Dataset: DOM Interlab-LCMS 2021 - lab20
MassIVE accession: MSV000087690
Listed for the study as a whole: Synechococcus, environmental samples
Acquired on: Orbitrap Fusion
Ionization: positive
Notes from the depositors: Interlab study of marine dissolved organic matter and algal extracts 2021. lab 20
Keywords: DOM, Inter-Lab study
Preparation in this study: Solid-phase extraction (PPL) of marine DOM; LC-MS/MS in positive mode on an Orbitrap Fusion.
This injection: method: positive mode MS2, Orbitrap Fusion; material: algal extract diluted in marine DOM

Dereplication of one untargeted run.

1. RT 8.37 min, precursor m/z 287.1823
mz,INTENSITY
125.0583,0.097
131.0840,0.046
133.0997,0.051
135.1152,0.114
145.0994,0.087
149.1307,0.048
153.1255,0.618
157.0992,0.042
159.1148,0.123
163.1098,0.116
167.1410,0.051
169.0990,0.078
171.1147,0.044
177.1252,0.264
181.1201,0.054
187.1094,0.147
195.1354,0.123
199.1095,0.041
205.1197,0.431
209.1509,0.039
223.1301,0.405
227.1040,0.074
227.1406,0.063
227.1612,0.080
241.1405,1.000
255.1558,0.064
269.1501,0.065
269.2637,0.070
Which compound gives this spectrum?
Likely formula C15H26O5 ([M+H]+, ion C15H27O5+).
Peak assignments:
125.0583 C7H9O2+ (C8H18O3 lost)
131.0840 C10H11+ (C5H16O5 lost)
133.0997 C10H13+ (C5H14O5 lost)
135.1152 C10H15+ (C5H12O5 lost)
145.0994 C11H13+ (C4H14O5 lost)
149.1307 C11H17+ (C4H10O5 lost)
153.1255 C10H17O+ (C5H10O4 lost)
157.0992 C12H13+ (C3H14O5 lost)
159.1148 C12H15+ (C3H12O5 lost)
167.1410 C11H19O+ (C4H8O4 lost)
169.0990 C13H13+ (C2H14O5 lost)
171.1147 C13H15+ (C2H12O5 lost)
177.1252 C12H17O+ (C3H10O4 lost)
181.1201 C11H17O2+ (C4H10O3 lost)
187.1094 C13H15O+ (C2H12O4 lost)
195.1354 C12H19O2+ (C3H8O3 lost)
199.1095 C14H15O+ (CH12O4 lost)
205.1197 C13H17O2+ (C2H10O3 lost)
223.1301 C13H19O3+ (C2H8O2 lost)
227.1612 C13H23O3+ (C2H4O2 lost)
241.1405 C13H21O4+ (C2H6O lost)
255.1558 C14H23O4+ (CH4O lost)

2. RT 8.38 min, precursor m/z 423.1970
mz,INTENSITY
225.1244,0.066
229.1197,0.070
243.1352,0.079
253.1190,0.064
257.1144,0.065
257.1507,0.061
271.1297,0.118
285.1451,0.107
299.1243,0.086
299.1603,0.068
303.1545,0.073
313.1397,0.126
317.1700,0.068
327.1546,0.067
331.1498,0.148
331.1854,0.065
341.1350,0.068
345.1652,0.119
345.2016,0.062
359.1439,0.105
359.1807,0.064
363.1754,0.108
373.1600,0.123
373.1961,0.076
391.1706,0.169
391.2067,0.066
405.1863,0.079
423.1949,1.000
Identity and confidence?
Likely formula C22H30O8 ([M+H]+, ion C22H31O8+).
Peak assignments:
225.1244 C16H17O+ (C6H14O7 lost)
229.1197 C15H17O2+ (C7H14O6 lost)
243.1352 C16H19O2+ (C6H12O6 lost)
257.1144 C16H17O3+ (C6H14O5 lost)
257.1507 C17H21O2+ (C5H10O6 lost)
271.1297 C17H19O3+ (C5H12O5 lost)
285.1451 C18H21O3+ (C4H10O5 lost)
299.1603 C19H23O3+ (C3H8O5 lost)
303.1545 C18H23O4+ (C4H8O4 lost)
313.1397 C19H21O4+ (C3H10O4 lost)
317.1700 C19H25O4+ (C3H6O4 lost)
327.1546 C20H23O4+ (C2H8O4 lost)
331.1498 C19H23O5+ (C3H8O3 lost)
341.1350 C20H21O5+ (C2H10O3 lost)
345.1652 C20H25O5+ (C2H6O3 lost)
345.2016 C21H29O4+ (CH2O4 lost)
359.1439 C20H23O6+ (C2H8O2 lost)
359.1807 C21H27O5+ (CH2O2 + H2O lost)
363.1754 C20H27O6+ (C2H4O2 lost)
373.1600 C21H25O6+ (CH6O2 lost)
391.1706 C21H27O7+ (CH4O lost)
405.1863 C22H29O7+ (H2O lost)
423.1949 precursor

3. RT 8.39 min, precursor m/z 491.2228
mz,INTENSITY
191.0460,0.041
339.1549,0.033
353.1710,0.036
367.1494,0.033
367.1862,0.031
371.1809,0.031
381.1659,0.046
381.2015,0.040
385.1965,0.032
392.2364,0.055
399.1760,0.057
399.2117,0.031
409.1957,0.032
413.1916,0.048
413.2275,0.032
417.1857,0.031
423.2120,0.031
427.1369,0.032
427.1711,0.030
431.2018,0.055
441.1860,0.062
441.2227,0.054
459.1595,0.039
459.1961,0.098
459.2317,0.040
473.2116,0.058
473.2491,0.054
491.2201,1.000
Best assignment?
Likely formula C26H34O9 ([M+H]+, ion C26H35O9+).
Peak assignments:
339.1549 C21H23O4+ (C5H12O5 lost)
353.1710 C22H25O4+ (C4H10O5 lost)
367.1862 C23H27O4+ (C3H8O5 lost)
371.1809 C22H27O5+ (C4H8O4 lost)
381.1659 C23H25O5+ (C3H10O4 lost)
381.2015 C24H29O4+ (C2H6O5 lost)
385.1965 C23H29O5+ (C3H6O4 lost)
399.1760 C23H27O6+ (C3H8O3 lost)
399.2117 C24H31O5+ (C2H4O4 lost)
409.1957 C25H29O5+ (CH6O4 lost)
413.1916 C24H29O6+ (C2H6O3 lost)
413.2275 C25H33O5+ (CH2O4 lost)
417.1857 C23H29O7+ (C3H6O2 lost)
427.1711 C24H27O7+ (C2H8O2 lost)
431.2018 C24H31O7+ (C2H4O2 lost)
441.1860 C25H29O7+ (CH6O2 lost)
459.1961 C25H31O8+ (CH4O lost)
473.2116 C26H33O8+ (H2O lost)
491.2201 precursor

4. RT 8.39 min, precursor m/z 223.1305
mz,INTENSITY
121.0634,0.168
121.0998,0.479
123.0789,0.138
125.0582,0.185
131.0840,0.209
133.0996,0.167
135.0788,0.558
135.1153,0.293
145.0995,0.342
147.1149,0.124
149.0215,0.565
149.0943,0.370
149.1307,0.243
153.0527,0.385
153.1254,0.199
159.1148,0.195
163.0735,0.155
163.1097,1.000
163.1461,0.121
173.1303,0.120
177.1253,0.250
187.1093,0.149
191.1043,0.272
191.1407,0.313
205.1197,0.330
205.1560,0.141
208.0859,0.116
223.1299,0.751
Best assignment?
Ion formula C13H19O3+; adduct and structure open. Co-elutes with 1, which gives this ion as a fragment: possibly formed in the source.
Peak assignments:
121.0634 C8H9O+ (C5H10O2 lost)
121.0998 C9H13+ (C4H6O3 lost)
123.0789 C8H11O+ (C5H8O2 lost)
125.0582 C7H9O2+ (C6H10O lost)
131.0840 C10H11+ (C3H8O3 lost)
133.0996 C10H13+ (C3H6O3 lost)
135.0788 C9H11O+ (C4H8O2 lost)
135.1153 C10H15+ (C3H4O3 lost)
145.0995 C11H13+ (C2H6O3 lost)
147.1149 C11H15+ (C2H4O3 lost)
149.0943 C10H13O+ (C3H6O2 lost)
149.1307 C11H17+ (C2H2O3 lost)
153.0527 C8H9O3+ (C5H10 lost)
153.1254 C10H17O+ (C3H2O2 lost)
159.1148 C12H15+ (CH2O2 + H2O lost)
163.0735 C10H11O2+ (C3H8O lost)
163.1097 C11H15O+ (C2H4O2 lost)
177.1253 C12H17O+ (CH2O2 lost)
187.1093 C13H15O+ (2 H2O lost)
191.1043 C12H15O2+ (CH4O lost)
205.1197 C13H17O2+ (H2O lost)
223.1299 precursor

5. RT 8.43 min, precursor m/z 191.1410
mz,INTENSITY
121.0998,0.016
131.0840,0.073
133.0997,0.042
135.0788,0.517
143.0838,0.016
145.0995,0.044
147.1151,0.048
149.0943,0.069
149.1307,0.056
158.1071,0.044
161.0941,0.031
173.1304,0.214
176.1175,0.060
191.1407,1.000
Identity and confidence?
Ion formula C13H19O+; adduct and structure open.
Peak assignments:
131.0840 C10H11+ (C3H8O lost)
133.0997 C10H13+ (C3H6O lost)
135.0788 C9H11O+ (C4H8 lost)
145.0995 C11H13+ (C2H6O lost)
147.1151 C11H15+ (C2H4O lost)
149.0943 C10H13O+ (C3H6 lost)
149.1307 C11H17+ (C2H2O lost)
161.0941 C11H13O+ (C2H6 lost)
173.1304 C13H17+ (H2O lost)
176.1175 C12H16O+•
191.1407 precursor

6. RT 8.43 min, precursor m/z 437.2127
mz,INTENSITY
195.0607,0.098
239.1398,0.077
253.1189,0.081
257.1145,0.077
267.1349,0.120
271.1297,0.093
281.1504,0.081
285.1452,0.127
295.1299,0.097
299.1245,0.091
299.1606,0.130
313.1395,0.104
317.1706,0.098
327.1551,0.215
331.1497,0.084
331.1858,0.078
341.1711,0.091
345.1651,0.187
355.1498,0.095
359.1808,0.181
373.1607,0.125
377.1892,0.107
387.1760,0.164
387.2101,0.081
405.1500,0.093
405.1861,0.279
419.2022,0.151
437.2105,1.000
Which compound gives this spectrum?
Ion formula C23H33O8+; adduct and structure open.
Peak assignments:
239.1398 C17H19O+ (C6H14O7 lost)
257.1145 C16H17O3+ (C7H16O5 lost)
271.1297 C17H19O3+ (C6H14O5 lost)
285.1452 C18H21O3+ (C5H12O5 lost)
299.1606 C19H23O3+ (C4H10O5 lost)
317.1706 C19H25O4+ (C4H8O4 lost)
327.1551 C20H23O4+ (C3H10O4 lost)
331.1497 C19H23O5+ (C4H10O3 lost)
331.1858 C20H27O4+ (C3H6O4 lost)
341.1711 C21H25O4+ (C2H8O4 lost)
345.1651 C20H25O5+ (C3H8O3 lost)
355.1498 C21H23O5+ (C2H10O3 lost)
359.1808 C21H27O5+ (C2H6O3 lost)
373.1607 C21H25O6+ (C2H8O2 lost)
387.1760 C22H27O6+ (CH6O2 lost)
405.1861 C22H29O7+ (CH4O lost)
419.2022 C23H31O7+ (H2O lost)
437.2105 precursor

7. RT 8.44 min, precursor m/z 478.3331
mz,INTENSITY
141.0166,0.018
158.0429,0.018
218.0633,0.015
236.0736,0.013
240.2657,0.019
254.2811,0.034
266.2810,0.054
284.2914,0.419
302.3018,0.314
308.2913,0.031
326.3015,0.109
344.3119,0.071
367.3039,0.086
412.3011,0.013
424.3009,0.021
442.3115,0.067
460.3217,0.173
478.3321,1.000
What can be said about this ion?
Ion formula C24H48NO8+; adduct and structure open.
Peak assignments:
141.0166 C6H5O4+
158.0429 C6H8NO4+
240.2657 C16H34N+
254.2811 C17H36N+
266.2810 C18H36N+
284.2914 C18H38NO+ (C6H10O7 lost)
302.3018 C18H40NO2+ (C6H8O6 lost)
308.2913 C20H38NO+ (C4H10O7 lost)
326.3015 C20H40NO2+ (C4H8O6 lost)
344.3119 C20H42NO3+ (C4H6O5 lost)
424.3009 C24H42NO5+ (3 H2O lost)
442.3115 C24H44NO6+ (2 H2O lost)
460.3217 C24H46NO7+ (H2O lost)
478.3321 precursor

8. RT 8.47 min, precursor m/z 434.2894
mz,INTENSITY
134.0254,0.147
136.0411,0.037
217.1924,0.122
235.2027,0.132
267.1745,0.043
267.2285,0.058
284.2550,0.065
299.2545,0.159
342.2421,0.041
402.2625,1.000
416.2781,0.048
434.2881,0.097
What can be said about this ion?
Best ion formula, uncertain: C22H44NO5S+.
Peak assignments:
134.0254 C4H8NO2S+
217.1924 C16H25+
235.2027 C16H27O+ (C6H17NO4S lost)
267.2285 C17H31O2+ (C5H13NO3S lost)
284.2550 C17H34NO2+ (C5H10O3S lost)
299.2545 C18H35O3+ (C4H9NO2S lost)
342.2421 C19H36NO2S+ (C3H8O3 lost)
402.2625 C21H40NO4S+ (CH4O lost)
416.2781 C22H42NO4S+ (H2O lost)
434.2881 precursor
